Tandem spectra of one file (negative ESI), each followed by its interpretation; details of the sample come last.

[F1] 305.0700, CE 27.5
strong (>30%): 59.0138 [C2H3O2-] 96.9601 [HO4S-] 305.0698 [C12H17O7S- precursor]
medium (5-30%): 225.1130 [C12H17O4- loss of SO3]
weak (<5%): 79.9574 97.0657 143.0461 147.0815 226.1165
Call: Ion C12H17O7S-, likely [M-H]- of C12H18O7S; structure open. (p = 1.00).
Ranked candidates for C12H18O7S [M-H]-: Sulfo jasmonate, O=C(O)CC1CCC(=O)C1CC=CCCOS(=O)(=O)O, p=0.30; CC(C=CCC1C(=O)CCC1CC(=O)O)OS(=O)(=O)O, p=0.07; not listed, p=0.63

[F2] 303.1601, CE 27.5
strong (>30%): 134.0374 [C8H6O2-•] 166.0271 [C8H6O4-•] 303.1601 [C18H23O4- precursor]
medium (5-30%): 271.1342 [C17H19O3- loss of CH4O]
weak (<5%): 58.0295 59.0137 61.9882 65.0099 78.9590 121.0294 125.0972 134.8951 135.0395 137.0969 [C9H13O- loss of C9H10O3] 147.0454 [C9H7O2- loss of C9H16O2] 161.0237 167.0305 168.1388 173.0605 [C11H9O2- loss of C7H14O2] 174.0674 175.0403 [C10H7O3- loss of C8H16O] 202.9007 218.8668 229.1232 [C15H17O2- loss of C3H6O2] 245.0452 272.1355 273.0415 285.1867 288.0636
Call: The ion is C18H23O4-. (p = 0.99).

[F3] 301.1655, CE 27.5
strong (>30%): 213.1496 [C12H21O3- loss of C3H4O3]
medium (5-30%): 183.1391 [C11H19O2- loss of C4H6O4] 195.1391 [C12H19O2- loss of C3H6O4] 214.1530 301.1656 [C15H25O6- precursor]
weak (<5%): 59.0139 83.0138 87.0086 105.0193 [C3H5O4- loss of C12H20O2] 121.0291 134.0376 136.0765 139.0401 151.0037
Call: Ion C15H25O6-, likely [M-H]- of C15H26O6; structure open. (p = 0.94).

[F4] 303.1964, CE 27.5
strong (>30%): 285.1858 [C19H25O2- loss of H2O] 303.1962 [C19H27O3- precursor]
medium (5-30%): 130.0426 144.0582 145.0660 [C10H9O- loss of C9H18O2] 146.0739 176.0479 178.0635 255.1751 273.1859 [C18H25O2- loss of CH2O] 286.1893
weak (<5%): 59.0140 143.0503 147.0816 156.0577 158.0381 158.0739 159.0819 183.0818 215.1436 227.1443 257.1914 267.1758 283.1711
Call: Ion C19H27O3-, likely [M-H]- of C19H28O3; structure open. (p = 0.99).

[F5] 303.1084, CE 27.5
strong (>30%): 59.0138 [C2H3O2-] 71.0138 [C3H3O2-] 72.9930 [C2HO3-] 89.0244 [C3H5O3-] 117.0194 [C4H5O4- loss of C9H14O4] 142.9986 [C5H3O5- loss of C8H16O3] 167.0714 [C9H11O3- loss of C4H8O5] 225.0766 [C11H13O5- loss of C2H6O3]
medium (5-30%): 75.0087 [C2H3O3-] 79.0552 [C6H7-] 97.0660 [C6H9O-] 99.0089 [C4H3O3-] 109.0657 [C7H9O- loss of C6H10O7] 111.0814 [C7H11O- loss of C6H8O7] 112.9881 [C4HO4- loss of C9H18O4] 120.0580 121.0659 [C8H9O- loss of C5H10O7] 123.0815 [C8H11O- loss of C5H8O7] 124.0163 124.9877 125.0607 [C7H9O2- loss of C6H10O6] 135.0302 [C4H7O5- loss of C9H12O3] 135.0452 [C8H7O2- loss of C5H12O6] 135.0820 [C9H11O- loss of C4H8O7] 139.0765 [C8H11O2- loss of C5H8O6] 149.0608 [C9H9O2- loss of C4H10O6] 153.0557 [C8H9O3- loss of C5H10O5] 173.0091 [C6H5O6- loss of C7H14O2] 174.0167 [C6H6O6-•] 181.0872 [C10H13O3- loss of C3H6O5] 193.0504 [C10H9O4- loss of C3H10O4] 199.1335 211.0617 [C10H11O5- loss of C3H8O3] 213.1128 [C11H17O4- loss of C2H2O4]
weak (<5%): 137.0241 [C7H5O3- loss of C6H14O5] 137.0606 [C8H9O2- loss of C5H10O6]
Call: The ion is C13H19O8-. (p = 0.98).

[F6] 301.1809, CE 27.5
strong (>30%): 83.0502 [C5H7O-] 283.1703 [C19H23O2- loss of H2O] 301.1808 [C19H25O3- precursor]
medium (5-30%): 123.0816 [C8H11O- loss of C11H14O2] 130.0424 [C9H6O-•] 144.0582 [C10H8O-•] 145.0660 [C10H9O- loss of C9H16O2] 147.0816 [C10H11O- loss of C9H14O2] 176.0478 [C10H8O3-•] 178.0630 187.1126 [C13H15O- loss of C6H10O2] 198.1052 199.1127 [C14H15O- loss of C5H10O2] 213.1282 [C15H17O- loss of C4H8O2] 225.1284 [C16H17O- loss of C3H8O2] 253.1597 [C18H21O- loss of CH4O2] 265.1595 [C19H21O- loss of 2 H2O] 271.1702 [C18H23O2- loss of CH2O] 284.1735
weak (<5%): 57.0343 59.0137 119.0866 131.0496 132.0582 133.0658 134.0373 137.0965 143.0506 [C10H7O- loss of C9H18O2] 146.0734 151.0032 156.0579 185.0970 194.0584 197.0973 [C14H13O- loss of C5H12O2] 223.1127 255.1754
Call: Ion C19H25O3-, likely [M-H]- of C19H26O3; structure open. (p = 0.99).

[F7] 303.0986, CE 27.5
strong (>30%): 98.0247 [C4H4NO2-] 227.0825 [C13H11N2O2- loss of C2H4O3]
medium (5-30%): 59.0138 [C2H3O2-] 68.0141 [C3H2NO-] 110.0248 [C5H4NO2- loss of C10H11NO3] 116.0506 [C8H6N- loss of C7H9NO5] 130.0509 [C5H8NO3- loss of C10H7NO2] 173.1004 228.0851
weak (<5%): 68.9981 [C3HO2-] 70.0297 71.0137 85.0293 [C4H5O2-] 96.0091 97.0168 102.9858 145.0295 259.1073 261.1169
Call: Ion C15H15N2O5-, likely [M-H]- of C15H16N2O5; structure open. (p = 0.96).
Ranked candidates for C15H16N2O5 [M-H]-: COC(=O)C(Cc1c[nH]c2ccccc12)NC(=O)CC(=O)O (in silico), p=0.13; not listed, p=0.87

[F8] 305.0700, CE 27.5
strong (>30%): 59.0138 [C2H3O2-] 96.9601 [HO4S-] 305.0699 [C12H17O7S- precursor]
medium (5-30%): 225.1131 [C12H17O4- loss of SO3]
weak (<5%): 70.0570 79.9575 97.0659 147.0813 226.1168
Call: Ion C12H17O7S-, likely [M-H]- of C12H18O7S; structure open. (p = 1.00).
Ranked candidates for C12H18O7S [M-H]-: Sulfo jasmonate, O=C(O)CC1CCC(=O)C1CC=CCCOS(=O)(=O)O, p=0.30; CC(C=CCC1C(=O)CCC1CC(=O)O)OS(=O)(=O)O, p=0.07; not listed, p=0.63

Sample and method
Organism listed for the study: Zanthoxylum armatum
Instrument: Q Exactive
Title: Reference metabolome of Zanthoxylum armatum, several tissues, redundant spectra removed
